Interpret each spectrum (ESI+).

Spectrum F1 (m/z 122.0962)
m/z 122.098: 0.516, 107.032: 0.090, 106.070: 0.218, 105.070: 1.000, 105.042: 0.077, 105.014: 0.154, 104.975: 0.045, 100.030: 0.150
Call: The ion is C8H12N+. (p = 1.00). tR 0.9 min.
Peaks: 105.070 C8H9+ (loss of NH3) | 122.098 C8H12N+ precursor

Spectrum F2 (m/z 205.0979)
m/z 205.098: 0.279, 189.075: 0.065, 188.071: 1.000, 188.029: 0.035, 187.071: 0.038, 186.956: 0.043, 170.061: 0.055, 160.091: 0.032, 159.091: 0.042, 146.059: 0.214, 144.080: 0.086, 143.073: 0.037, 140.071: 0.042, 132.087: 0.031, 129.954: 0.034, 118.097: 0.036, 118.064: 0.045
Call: Level 3: C11H12N2O2 | [M+H]+ | Tryptophan or isomer | NC(Cc1c[nH]c2ccccc12)C(=O)O Ambiguous: O=C(O)CNCc1c[nH]c2ccccc12 fits too. Compound class: Indoles and derivatives. tR 1.3 min.
Peaks: 118.064 C8H8N+ (loss of C3H5NO2) | 144.080 C10H10N+ (loss of CH3NO2) | 146.059 C9H8NO+ (loss of C2H5NO) | 159.091 C10H11N2+ (loss of CH2O2) | 170.061 C11H8NO+ (loss of H2O + NH3) | 188.071 C11H10NO2+ (loss of NH3) | 205.098 C11H13N2O2+ precursor

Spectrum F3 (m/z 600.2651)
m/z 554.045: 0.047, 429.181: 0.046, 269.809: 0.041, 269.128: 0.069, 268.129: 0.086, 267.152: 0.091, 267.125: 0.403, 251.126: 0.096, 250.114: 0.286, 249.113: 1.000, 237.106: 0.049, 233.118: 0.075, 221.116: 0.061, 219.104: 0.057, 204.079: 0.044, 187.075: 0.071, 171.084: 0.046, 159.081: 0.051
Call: The ion is C28H42NO13+. Class: Lignan glycosides. (p = 1.00). tR 2.8 min.
Peaks: 159.081 C11H11O+ | 187.075 C12H11O2+ | 221.116 C13H17O3+ | 233.118 C14H17O3+ | 249.113 C14H17O4+ | 251.126 C14H19O4+

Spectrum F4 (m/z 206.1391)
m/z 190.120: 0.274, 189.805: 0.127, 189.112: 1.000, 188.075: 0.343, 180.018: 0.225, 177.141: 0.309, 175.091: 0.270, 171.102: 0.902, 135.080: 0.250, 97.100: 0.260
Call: The ion is C9H20NO4+. (p = 0.99). tR 3.2 min.
Peaks: 97.100 C7H13+ (loss of C2H7NO4) | 135.080 C9H11O+ (loss of H9NO3) | 171.102 C9H15O3+ (loss of H2O + NH3) | 189.112 C9H17O4+ (loss of NH3)
Possible structures for C9H16O4 [M+NH4]+ (probability): Azelaic acid, O=C(O)CCCCCCCC(=O)O, p=47% | none of these, p=53%

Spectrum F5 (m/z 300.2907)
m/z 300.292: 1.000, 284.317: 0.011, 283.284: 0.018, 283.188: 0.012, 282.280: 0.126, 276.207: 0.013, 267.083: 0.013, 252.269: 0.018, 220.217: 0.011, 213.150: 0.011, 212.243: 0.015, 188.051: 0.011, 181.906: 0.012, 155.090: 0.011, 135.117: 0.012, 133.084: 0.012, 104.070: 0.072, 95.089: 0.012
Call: The ion is C18H38NO2+. (p = 1.00). tR 5.6 min.
Peaks: 104.070 C4H10NO2+ (loss of C14H28) | 135.117 C10H15+ (loss of C8H23NO2) | 252.269 C17H34N+ (loss of CH4O2) | 282.280 C18H36NO+ (loss of H2O) | 300.292 C18H38NO2+ precursor

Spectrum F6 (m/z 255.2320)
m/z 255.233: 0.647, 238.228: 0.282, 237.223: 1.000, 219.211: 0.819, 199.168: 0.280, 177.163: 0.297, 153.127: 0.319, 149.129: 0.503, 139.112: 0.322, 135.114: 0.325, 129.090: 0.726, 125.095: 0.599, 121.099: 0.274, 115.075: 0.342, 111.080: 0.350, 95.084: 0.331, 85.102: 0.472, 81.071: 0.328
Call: The ion is C16H31O2+. (p = 1.00). tR 7.4 min.
Peaks: 81.071 C6H9+ (loss of C10H22O2) | 85.102 C6H13+ (loss of C10H18O2) | 95.084 C7H11+ (loss of C9H20O2) | 111.080 C7H11O+ (loss of C9H20O) | 115.075 C6H11O2+ (loss of C10H20) | 125.095 C8H13O+ (loss of C8H18O) | 129.090 C7H13O2+ (loss of C9H18) | 139.112 C9H15O+ (loss of C7H16O) | 153.127 C10H17O+ (loss of C6H14O) | 177.163 C13H21+ (loss of C3H10O2) | 199.168 C12H23O2+ (loss of C4H8) | 219.211 C16H27+ (loss of 2 H2O) | 237.223 C16H29O+ (loss of H2O) | 255.233 C16H31O2+ precursor

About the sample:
Source: Homo sapiens
MS platform: maXis
Treatment: personal products resumed
Method: C18 positive ESI, maXis Q-TOF
Time: week 9
Material: skin swab, Armpit
Clinical group: healthy
Title: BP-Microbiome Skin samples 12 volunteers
